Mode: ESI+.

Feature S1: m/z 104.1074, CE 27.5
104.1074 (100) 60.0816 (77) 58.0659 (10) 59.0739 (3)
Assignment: C5H14NO, seen as [M]+; assigned to Choline, C[N+](C)(C)CCO.
Possible structures for C5H14NO [M]+ (probability): Choline, C[N+](C)(C)CCO (93%) | something else (7%)
Annotated peaks: 58.0659 C3H8N+ dimethyliminium | 60.0816 C3H10N+ protonated trimethylamine | 104.1074 precursor

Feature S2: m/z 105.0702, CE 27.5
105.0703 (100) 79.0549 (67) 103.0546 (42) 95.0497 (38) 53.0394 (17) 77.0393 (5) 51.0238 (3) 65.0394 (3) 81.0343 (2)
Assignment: The ion is C8H9+.
Annotated peaks: 51.0238 C4H3+ (loss of C4H6) | 53.0394 C4H5+ (loss of C4H4) | 65.0394 C5H5+ (loss of C3H4) | 77.0393 C6H5+ (loss of C2H4) | 79.0549 C6H7+ (loss of C2H2) | 105.0703 precursor

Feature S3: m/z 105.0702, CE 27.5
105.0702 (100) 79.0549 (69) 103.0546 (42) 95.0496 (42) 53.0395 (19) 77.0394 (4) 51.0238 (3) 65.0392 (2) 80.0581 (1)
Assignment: The ion is C8H9+.
Annotated peaks: 51.0238 C4H3+ (loss of C4H6) | 53.0395 C4H5+ (loss of C4H4) | 77.0394 C6H5+ (loss of C2H4) | 79.0549 C6H7+ (loss of C2H2) | 105.0702 precursor

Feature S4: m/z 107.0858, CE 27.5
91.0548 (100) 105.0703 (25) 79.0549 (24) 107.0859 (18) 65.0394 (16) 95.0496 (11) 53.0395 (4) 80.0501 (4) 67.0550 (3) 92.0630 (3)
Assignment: The ion is C8H11+.
Possible structures for C8H12O [M+H-H2O]+ (probability): 2,5-dimethylcyclohexa-2,4-dien-1-ol, CC1=CC=C(C)C(O)C1 (7%) | 1,5-dimethylcyclohexa-2,4-dien-1-ol, CC1=CC=CC(C)(O)C1 (6%) | 1,4-dimethylcyclohexa-2,4-dien-1-ol, CC1=CCC(C)(O)C=C1 (5%) | something else (82%)
Annotated peaks: 53.0395 C4H5+ (loss of C4H6) | 65.0394 C5H5+ (loss of C3H6) | 79.0549 C6H7+ (loss of C2H4) | 91.0548 C7H7+ (loss of CH4) | 107.0859 precursor

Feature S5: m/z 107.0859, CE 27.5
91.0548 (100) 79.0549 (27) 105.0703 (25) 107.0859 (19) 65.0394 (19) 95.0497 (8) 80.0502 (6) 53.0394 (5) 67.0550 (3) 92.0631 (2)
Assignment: The ion is C8H11+.
Possible structures for C8H12O [M+H-H2O]+ (probability): 2,5-dimethylcyclohexa-2,4-dien-1-ol, CC1=CC=C(C)C(O)C1 (7%) | 1,5-dimethylcyclohexa-2,4-dien-1-ol, CC1=CC=CC(C)(O)C1 (6%) | 1,4-dimethylcyclohexa-2,4-dien-1-ol, CC1=CCC(C)(O)C=C1 (5%) | something else (82%)
Annotated peaks: 53.0394 C4H5+ (loss of C4H6) | 65.0394 C5H5+ (loss of C3H6) | 79.0549 C6H7+ (loss of C2H4) | 91.0548 C7H7+ (loss of CH4) | 107.0859 precursor

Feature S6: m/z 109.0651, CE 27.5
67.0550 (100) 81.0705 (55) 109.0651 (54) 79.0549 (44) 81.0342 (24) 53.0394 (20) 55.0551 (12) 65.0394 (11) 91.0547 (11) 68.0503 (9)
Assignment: Likely formula C7H8O ([M+H]+, ion C7H9O+).
Annotated peaks: 53.0394 C4H5+ (loss of C3H4O) | 55.0551 C4H7+ (loss of C3H2O) | 65.0394 C5H5+ (loss of C2H4O) | 67.0550 C5H7+ (loss of C2H2O) | 79.0549 C6H7+ (loss of CH2O) | 81.0342 C5H5O+ (loss of C2H4) | 81.0705 C6H9+ (loss of CO) | 91.0547 C7H7+ (loss of H2O) | 109.0651 precursor

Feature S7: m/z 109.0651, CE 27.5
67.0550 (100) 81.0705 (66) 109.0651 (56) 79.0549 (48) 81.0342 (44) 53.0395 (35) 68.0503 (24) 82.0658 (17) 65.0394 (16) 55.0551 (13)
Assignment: Likely formula C7H8O ([M+H]+, ion C7H9O+).
Annotated peaks: 53.0395 C4H5+ (loss of C3H4O) | 55.0551 C4H7+ (loss of C3H2O) | 65.0394 C5H5+ (loss of C2H4O) | 67.0550 C5H7+ (loss of C2H2O) | 79.0549 C6H7+ (loss of CH2O) | 81.0342 C5H5O+ (loss of C2H4) | 81.0705 C6H9+ (loss of CO) | 109.0651 precursor

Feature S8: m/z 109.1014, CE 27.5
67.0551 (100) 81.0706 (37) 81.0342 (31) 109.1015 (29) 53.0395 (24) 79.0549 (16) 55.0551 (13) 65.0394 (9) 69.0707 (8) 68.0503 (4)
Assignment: The ion is C8H13+.
Annotated peaks: 53.0395 C4H5+ (loss of C4H8) | 55.0551 C4H7+ (loss of C4H6) | 65.0394 C5H5+ (loss of C3H8) | 67.0551 C5H7+ (loss of C3H6) | 69.0707 C5H9+ (loss of C3H4) | 79.0549 C6H7+ (loss of C2H6) | 81.0706 C6H9+ (loss of C2H4) | 109.1015 precursor

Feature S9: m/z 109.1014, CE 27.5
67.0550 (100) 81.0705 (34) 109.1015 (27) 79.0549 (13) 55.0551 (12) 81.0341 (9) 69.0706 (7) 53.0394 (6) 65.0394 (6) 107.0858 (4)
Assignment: The ion is C8H13+.
Annotated peaks: 53.0394 C4H5+ (loss of C4H8) | 55.0551 C4H7+ (loss of C4H6) | 65.0394 C5H5+ (loss of C3H8) | 67.0550 C5H7+ (loss of C3H6) | 69.0706 C5H9+ (loss of C3H4) | 79.0549 C6H7+ (loss of C2H6) | 81.0705 C6H9+ (loss of C2H4) | 109.1015 precursor

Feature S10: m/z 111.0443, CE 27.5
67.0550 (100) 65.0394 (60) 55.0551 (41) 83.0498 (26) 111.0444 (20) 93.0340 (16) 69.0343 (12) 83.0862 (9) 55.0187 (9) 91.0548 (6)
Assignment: The ion is C6H7O2+.
Annotated peaks: 55.0187 C3H3O+ (loss of C3H4O) | 55.0551 C4H7+ (loss of C2O2) | 65.0394 C5H5+ (loss of CH2O2) | 67.0550 C5H7+ (loss of CO2) | 69.0343 C4H5O+ (loss of C2H2O) | 83.0498 C5H7O+ (loss of CO) | 93.0340 C6H5O+ (loss of H2O) | 111.0444 precursor

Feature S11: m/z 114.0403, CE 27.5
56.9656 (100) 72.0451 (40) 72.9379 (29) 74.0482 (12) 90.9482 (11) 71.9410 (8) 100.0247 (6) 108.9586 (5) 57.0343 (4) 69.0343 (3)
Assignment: No annotation.

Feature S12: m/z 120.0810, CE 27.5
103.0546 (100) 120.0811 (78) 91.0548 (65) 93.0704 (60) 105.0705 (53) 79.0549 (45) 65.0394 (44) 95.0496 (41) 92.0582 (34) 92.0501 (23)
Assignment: The ion is C8H10N+.
Annotated peaks: 65.0394 C5H5+ (loss of C3H5N) | 79.0549 C6H7+ (loss of C2H3N) | 91.0548 C7H7+ (loss of CH3N) | 92.0501 C6H6N+ (loss of C2H4) | 93.0704 C7H9+ (loss of HCN) | 103.0546 C8H7+ (loss of NH3) | 120.0811 precursor

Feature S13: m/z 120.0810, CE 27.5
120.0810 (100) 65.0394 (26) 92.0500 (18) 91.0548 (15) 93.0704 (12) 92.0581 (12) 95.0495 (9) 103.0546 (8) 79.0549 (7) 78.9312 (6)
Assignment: The ion is C8H10N+.
Annotated peaks: 65.0394 C5H5+ (loss of C3H5N) | 79.0549 C6H7+ (loss of C2H3N) | 91.0548 C7H7+ (loss of CH3N) | 92.0500 C6H6N+ (loss of C2H4) | 93.0704 C7H9+ (loss of HCN) | 103.0546 C8H7+ (loss of NH3) | 120.0810 precursor

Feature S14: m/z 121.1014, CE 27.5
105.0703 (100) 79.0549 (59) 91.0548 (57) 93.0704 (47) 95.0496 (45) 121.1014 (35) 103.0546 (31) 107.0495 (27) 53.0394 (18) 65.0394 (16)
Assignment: The ion is C9H13+.
Annotated peaks: 53.0394 C4H5+ (loss of C5H8) | 65.0394 C5H5+ (loss of C4H8) | 79.0549 C6H7+ (loss of C3H6) | 91.0548 C7H7+ (loss of C2H6) | 93.0704 C7H9+ (loss of C2H4) | 105.0703 C8H9+ (loss of CH4) | 121.1014 precursor

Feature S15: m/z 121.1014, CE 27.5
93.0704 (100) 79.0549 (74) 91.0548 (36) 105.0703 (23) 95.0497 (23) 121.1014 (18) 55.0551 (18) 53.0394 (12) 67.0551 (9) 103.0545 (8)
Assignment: The ion is C9H13+.
Possible structures for C9H14O [M+H-H2O]+ (probability): cyclonona-2,6-dien-1-ol, OC1C=CCCC=CCC1 (6%) | nona-3,5,7-trien-2-ol, CC=CC=CC=CC(C)O (3%) | something else (91%)
Annotated peaks: 53.0394 C4H5+ (loss of C5H8) | 55.0551 C4H7+ (loss of C5H6) | 67.0551 C5H7+ (loss of C4H6) | 79.0549 C6H7+ (loss of C3H6) | 91.0548 C7H7+ (loss of C2H6) | 93.0704 C7H9+ (loss of C2H4) | 105.0703 C8H9+ (loss of CH4) | 121.1014 precursor

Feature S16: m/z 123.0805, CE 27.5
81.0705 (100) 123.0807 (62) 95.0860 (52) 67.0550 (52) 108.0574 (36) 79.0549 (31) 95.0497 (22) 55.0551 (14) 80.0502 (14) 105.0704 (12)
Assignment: Likely formula C8H10O ([M+H]+, ion C8H11O+).
Possible structures for C8H10O [M+H]+ (probability): 3,4-Xylenol, Cc1ccc(O)cc1C (6%) | 2-Methylbenzyl alcohol, Cc1ccccc1CO (4%) | 2,4-dimethylphenol, Cc1ccc(O)c(C)c1 (4%) | 4-Ethylphenol, CCc1ccc(O)cc1 (4%) | 2,6-Xylenol, Cc1cccc(C)c1O (4%) | something else (78%)
Annotated peaks: 55.0551 C4H7+ (loss of C4H4O) | 67.0550 C5H7+ (loss of C3H4O) | 79.0549 C6H7+ (loss of C2H4O) | 81.0705 C6H9+ (loss of C2H2O) | 95.0497 C6H7O+ (loss of C2H4) | 95.0860 C7H11+ (loss of CO) | 105.0704 C8H9+ (loss of H2O) | 108.0574 C7H8O+• | 123.0807 precursor

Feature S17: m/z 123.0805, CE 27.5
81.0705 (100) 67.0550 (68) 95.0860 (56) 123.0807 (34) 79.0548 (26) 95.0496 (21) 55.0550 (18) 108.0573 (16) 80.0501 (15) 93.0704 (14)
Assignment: Likely formula C8H10O ([M+H]+, ion C8H11O+).
Possible structures for C8H10O [M+H]+ (probability): 3,4-Xylenol, Cc1ccc(O)cc1C (6%) | 2-Methylbenzyl alcohol, Cc1ccccc1CO (4%) | 2,4-dimethylphenol, Cc1ccc(O)c(C)c1 (4%) | 4-Ethylphenol, CCc1ccc(O)cc1 (4%) | 2,6-Xylenol, Cc1cccc(C)c1O (4%) | something else (78%)
Annotated peaks: 55.0550 C4H7+ (loss of C4H4O) | 67.0550 C5H7+ (loss of C3H4O) | 79.0548 C6H7+ (loss of C2H4O) | 81.0705 C6H9+ (loss of C2H2O) | 93.0704 C7H9+ (loss of CH2O) | 95.0496 C6H7O+ (loss of C2H4) | 95.0860 C7H11+ (loss of CO) | 108.0573 C7H8O+• | 123.0807 precursor

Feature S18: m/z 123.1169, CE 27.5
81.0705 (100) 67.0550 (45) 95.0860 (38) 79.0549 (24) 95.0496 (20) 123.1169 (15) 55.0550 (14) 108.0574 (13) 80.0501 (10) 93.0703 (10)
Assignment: The ion is C9H15+.
Annotated peaks: 55.0550 C4H7+ (loss of C5H8) | 67.0550 C5H7+ (loss of C4H8) | 79.0549 C6H7+ (loss of C3H8) | 81.0705 C6H9+ (loss of C3H6) | 93.0703 C7H9+ (loss of C2H6) | 95.0860 C7H11+ (loss of C2H4) | 123.1169 precursor

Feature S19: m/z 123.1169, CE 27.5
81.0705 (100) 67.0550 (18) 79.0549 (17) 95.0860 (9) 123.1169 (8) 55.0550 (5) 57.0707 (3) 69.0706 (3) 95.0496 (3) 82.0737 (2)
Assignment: The ion is C9H15+.
Annotated peaks: 55.0550 C4H7+ (loss of C5H8) | 67.0550 C5H7+ (loss of C4H8) | 79.0549 C6H7+ (loss of C3H8) | 81.0705 C6H9+ (loss of C3H6) | 95.0860 C7H11+ (loss of C2H4) | 123.1169 precursor

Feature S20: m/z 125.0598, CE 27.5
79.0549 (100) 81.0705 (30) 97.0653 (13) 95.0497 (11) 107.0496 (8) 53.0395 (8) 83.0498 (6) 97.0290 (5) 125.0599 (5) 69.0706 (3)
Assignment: The ion is C7H9O2+.
Annotated peaks: 53.0395 C4H5+ (loss of C3H4O2) | 79.0549 C6H7+ (loss of CH2O2) | 81.0705 C6H9+ (loss of CO2) | 83.0498 C5H7O+ (loss of C2H2O) | 95.0497 C6H7O+ (loss of CH2O) | 97.0290 C5H5O2+ (loss of C2H4) | 97.0653 C6H9O+ (loss of CO) | 107.0496 C7H7O+ (loss of H2O) | 125.0599 precursor

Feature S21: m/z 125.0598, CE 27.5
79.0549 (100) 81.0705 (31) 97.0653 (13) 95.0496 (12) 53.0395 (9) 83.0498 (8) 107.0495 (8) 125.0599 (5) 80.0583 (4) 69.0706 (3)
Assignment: The ion is C7H9O2+.
Annotated peaks: 53.0395 C4H5+ (loss of C3H4O2) | 79.0549 C6H7+ (loss of CH2O2) | 81.0705 C6H9+ (loss of CO2) | 83.0498 C5H7O+ (loss of C2H2O) | 95.0496 C6H7O+ (loss of CH2O) | 97.0653 C6H9O+ (loss of CO) | 107.0495 C7H7O+ (loss of H2O) | 125.0599 precursor

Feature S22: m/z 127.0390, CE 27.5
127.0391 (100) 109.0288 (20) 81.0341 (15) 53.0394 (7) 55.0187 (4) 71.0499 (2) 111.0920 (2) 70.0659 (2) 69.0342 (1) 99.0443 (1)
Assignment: The ion is C6H7O3+.
Annotated peaks: 53.0394 C4H5+ (loss of C2H2O3) | 55.0187 C3H3O+ (loss of C3H4O2) | 69.0342 C4H5O+ (loss of C2H2O2) | 71.0499 C4H7O+ (loss of C2O2) | 81.0341 C5H5O+ (loss of CH2O2) | 99.0443 C5H7O2+ (loss of CO) | 109.0288 C6H5O2+ (loss of H2O) | 127.0391 precursor

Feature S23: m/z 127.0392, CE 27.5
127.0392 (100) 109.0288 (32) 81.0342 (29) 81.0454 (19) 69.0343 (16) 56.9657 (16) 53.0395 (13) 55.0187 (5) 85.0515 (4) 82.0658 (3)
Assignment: The ion is C6H7O3+.
Annotated peaks: 53.0395 C4H5+ (loss of C2H2O3) | 55.0187 C3H3O+ (loss of C3H4O2) | 69.0343 C4H5O+ (loss of C2H2O2) | 81.0342 C5H5O+ (loss of CH2O2) | 109.0288 C6H5O2+ (loss of H2O) | 127.0392 precursor

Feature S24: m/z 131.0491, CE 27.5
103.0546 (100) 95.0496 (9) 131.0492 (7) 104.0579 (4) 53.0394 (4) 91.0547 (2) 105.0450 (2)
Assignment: The ion is C9H7O+.
Annotated peaks: 103.0546 C8H7+ (loss of CO) | 131.0492 precursor

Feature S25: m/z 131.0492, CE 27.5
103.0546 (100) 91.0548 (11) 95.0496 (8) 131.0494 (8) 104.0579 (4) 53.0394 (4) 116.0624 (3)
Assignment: The ion is C9H7O+.
Annotated peaks: 103.0546 C8H7+ (loss of CO) | 131.0494 precursor

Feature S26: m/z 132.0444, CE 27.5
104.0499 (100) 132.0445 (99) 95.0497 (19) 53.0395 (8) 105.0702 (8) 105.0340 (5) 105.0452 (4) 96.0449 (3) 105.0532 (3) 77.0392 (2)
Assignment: The ion is C8H6NO+.
Annotated peaks: 104.0499 C7H6N+ (loss of CO) | 105.0340 C7H5O+ (loss of HCN) | 132.0445 precursor

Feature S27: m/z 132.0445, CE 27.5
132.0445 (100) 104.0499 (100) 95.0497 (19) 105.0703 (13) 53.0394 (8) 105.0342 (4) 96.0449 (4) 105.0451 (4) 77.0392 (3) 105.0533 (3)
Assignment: The ion is C8H6NO+.
Annotated peaks: 104.0499 C7H6N+ (loss of CO) | 105.0342 C7H5O+ (loss of HCN) | 132.0445 precursor

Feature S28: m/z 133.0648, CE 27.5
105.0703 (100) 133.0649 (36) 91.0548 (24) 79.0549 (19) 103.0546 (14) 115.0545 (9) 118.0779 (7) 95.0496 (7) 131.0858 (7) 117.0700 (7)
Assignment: Likely formula C9H8O ([M+H]+, ion C9H9O+).
Possible structures for C9H8O [M+H]+ (probability): 6-methyl-1-benzofuran, Cc1ccc2ccoc2c1 (4%) | 4-Methylbenzofuran, Cc1cccc2occc12 (3%) | 5-methyl-1-benzofuran, Cc1ccc2occc2c1 (3%) | something else (90%)
Annotated peaks: 79.0549 C6H7+ (loss of C3H2O) | 91.0548 C7H7+ (loss of C2H2O) | 95.0496 C6H7O+ (loss of C3H2) | 103.0546 C8H7+ (loss of CH2O) | 105.0703 C8H9+ (loss of CO) | 115.0545 C9H7+ (loss of H2O) | 133.0649 precursor

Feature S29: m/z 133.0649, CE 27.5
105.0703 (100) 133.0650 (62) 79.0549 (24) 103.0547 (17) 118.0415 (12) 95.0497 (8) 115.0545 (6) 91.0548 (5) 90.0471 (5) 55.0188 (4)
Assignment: Likely formula C9H8O ([M+H]+, ion C9H9O+).
Possible structures for C9H8O [M+H]+ (probability): 6-methyl-1-benzofuran, Cc1ccc2ccoc2c1 (4%) | 4-Methylbenzofuran, Cc1cccc2occc12 (3%) | 5-methyl-1-benzofuran, Cc1ccc2occc2c1 (3%) | something else (90%)
Annotated peaks: 55.0188 C3H3O+ (loss of C6H6) | 79.0549 C6H7+ (loss of C3H2O) | 91.0548 C7H7+ (loss of C2H2O) | 95.0497 C6H7O+ (loss of C3H2) | 103.0547 C8H7+ (loss of CH2O) | 105.0703 C8H9+ (loss of CO) | 115.0545 C9H7+ (loss of H2O) | 118.0415 C8H6O+• | 133.0650 precursor

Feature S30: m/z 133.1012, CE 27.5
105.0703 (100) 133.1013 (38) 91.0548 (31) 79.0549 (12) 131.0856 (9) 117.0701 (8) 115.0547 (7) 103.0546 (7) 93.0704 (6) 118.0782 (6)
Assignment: The ion is C10H13+.
Annotated peaks: 79.0549 C6H7+ (loss of C4H6) | 91.0548 C7H7+ (loss of C3H6) | 93.0704 C7H9+ (loss of C3H4) | 103.0546 C8H7+ (loss of C2H6) | 105.0703 C8H9+ (loss of C2H4) | 117.0701 C9H9+ (loss of CH4) | 133.1013 precursor

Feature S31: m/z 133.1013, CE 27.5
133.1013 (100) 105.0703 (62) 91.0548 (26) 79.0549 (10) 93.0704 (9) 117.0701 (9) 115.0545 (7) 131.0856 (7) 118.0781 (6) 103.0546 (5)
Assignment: The ion is C10H13+.
Annotated peaks: 79.0549 C6H7+ (loss of C4H6) | 91.0548 C7H7+ (loss of C3H6) | 93.0704 C7H9+ (loss of C3H4) | 103.0546 C8H7+ (loss of C2H6) | 105.0703 C8H9+ (loss of C2H4) | 117.0701 C9H9+ (loss of CH4) | 118.0781 C9H10+• | 133.1013 precursor

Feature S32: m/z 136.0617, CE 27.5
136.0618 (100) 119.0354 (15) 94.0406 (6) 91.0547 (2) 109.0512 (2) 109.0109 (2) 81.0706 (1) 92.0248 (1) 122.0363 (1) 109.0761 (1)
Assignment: The ion is C5H6N5+. Class: Imidazopyrimidines.
Annotated peaks: 92.0248 C4H2N3+ (loss of CH4N2) | 94.0406 C4H4N3+ (loss of CH2N2) | 109.0512 C4H5N4+ (loss of HCN) | 119.0354 C5H3N4+ (loss of NH3) | 136.0618 precursor

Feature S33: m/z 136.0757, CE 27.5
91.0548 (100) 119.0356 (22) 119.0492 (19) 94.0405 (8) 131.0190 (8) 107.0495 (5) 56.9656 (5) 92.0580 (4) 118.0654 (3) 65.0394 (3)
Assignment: The ion is C8H10NO+.
Annotated peaks: 91.0548 C7H7+ (loss of CH3NO) | 107.0495 C7H7O+ (loss of CH3N) | 119.0492 C8H7O+ (loss of NH3)

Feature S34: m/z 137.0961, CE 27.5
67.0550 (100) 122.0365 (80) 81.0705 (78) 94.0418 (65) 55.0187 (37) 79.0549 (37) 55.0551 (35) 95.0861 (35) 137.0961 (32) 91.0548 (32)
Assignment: Likely formula C9H12O ([M+H]+, ion C9H13O+).
Possible structures for C9H12O [M+H]+ (probability): Mesitol, Cc1cc(C)c(O)c(C)c1 (40%) | 2,4,4-trimethylcyclohexa-2,5-dien-1-one, CC1=CC(C)(C)C=CC1=O (20%) | 2,3,6-Trimethylphenol, Cc1ccc(C)c(O)c1C (6%) | 3,4,5-trimethylphenol, Cc1cc(O)cc(C)c1C (5%) | 2,3,5-trimethylphenol, Cc1cc(C)c(C)c(O)c1 (4%) | something else (25%)
Annotated peaks: 55.0187 C3H3O+ (loss of C6H10) | 55.0551 C4H7+ (loss of C5H6O) | 67.0550 C5H7+ (loss of C4H6O) | 79.0549 C6H7+ (loss of C3H6O) | 81.0705 C6H9+ (loss of C3H4O) | 91.0548 C7H7+ (loss of C2H6O) | 94.0418 C6H6O+• | 95.0861 C7H11+ (loss of C2H2O) | 137.0961 precursor

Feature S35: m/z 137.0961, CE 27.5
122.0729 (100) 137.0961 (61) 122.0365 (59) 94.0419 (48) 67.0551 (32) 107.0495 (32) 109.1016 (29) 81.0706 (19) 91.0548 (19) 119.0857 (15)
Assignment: Likely formula C9H12O ([M+H]+, ion C9H13O+).
Possible structures for C9H12O [M+H]+ (probability): Mesitol, Cc1cc(C)c(O)c(C)c1 (40%) | 2,4,4-trimethylcyclohexa-2,5-dien-1-one, CC1=CC(C)(C)C=CC1=O (20%) | 2,3,6-Trimethylphenol, Cc1ccc(C)c(O)c1C (6%) | 3,4,5-trimethylphenol, Cc1cc(O)cc(C)c1C (5%) | 2,3,5-trimethylphenol, Cc1cc(C)c(C)c(O)c1 (4%) | something else (25%)
Annotated peaks: 67.0551 C5H7+ (loss of C4H6O) | 81.0706 C6H9+ (loss of C3H4O) | 91.0548 C7H7+ (loss of C2H6O) | 94.0419 C6H6O+• | 107.0495 C7H7O+ (loss of C2H6) | 109.1016 C8H13+ (loss of CO) | 119.0857 C9H11+ (loss of H2O) | 122.0729 C8H10O+• | 137.0961 precursor

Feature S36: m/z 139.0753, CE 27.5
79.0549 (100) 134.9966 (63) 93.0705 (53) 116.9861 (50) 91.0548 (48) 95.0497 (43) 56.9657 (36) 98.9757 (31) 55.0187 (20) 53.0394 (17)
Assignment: The ion is C8H11O2+.
Annotated peaks: 53.0394 C4H5+ (loss of C4H6O2) | 55.0187 C3H3O+ (loss of C5H8O) | 79.0549 C6H7+ (loss of C2H4O2) | 91.0548 C7H7+ (loss of CH4O2) | 93.0705 C7H9+ (loss of CH2O2) | 95.0497 C6H7O+ (loss of C2H4O)

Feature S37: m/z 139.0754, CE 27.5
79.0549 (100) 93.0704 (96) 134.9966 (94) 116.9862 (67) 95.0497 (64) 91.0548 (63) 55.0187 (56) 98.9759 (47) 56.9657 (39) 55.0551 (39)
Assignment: The ion is C8H11O2+.
Annotated peaks: 55.0187 C3H3O+ (loss of C5H8O) | 55.0551 C4H7+ (loss of C4H4O2) | 79.0549 C6H7+ (loss of C2H4O2) | 91.0548 C7H7+ (loss of CH4O2) | 93.0704 C7H9+ (loss of CH2O2) | 95.0497 C6H7O+ (loss of C2H4O)

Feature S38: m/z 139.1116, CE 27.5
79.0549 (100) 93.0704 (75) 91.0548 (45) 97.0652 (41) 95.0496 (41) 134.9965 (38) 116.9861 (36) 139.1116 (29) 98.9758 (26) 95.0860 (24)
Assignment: The ion is C9H15O+.
Possible structures for C9H14O [M+H]+ (probability): 2,4-Nonadienal, CCCCC=CC=CC=O (25%) | something else (75%)
Annotated peaks: 79.0549 C6H7+ (loss of C3H8O) | 91.0548 C7H7+ (loss of C2H8O) | 93.0704 C7H9+ (loss of C2H6O) | 95.0496 C6H7O+ (loss of C3H8) | 95.0860 C7H11+ (loss of C2H4O) | 97.0652 C6H9O+ (loss of C3H6) | 139.1116 precursor

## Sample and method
Species named by the depositors: Triadica sebifera
Instrument: Q Exactive
Data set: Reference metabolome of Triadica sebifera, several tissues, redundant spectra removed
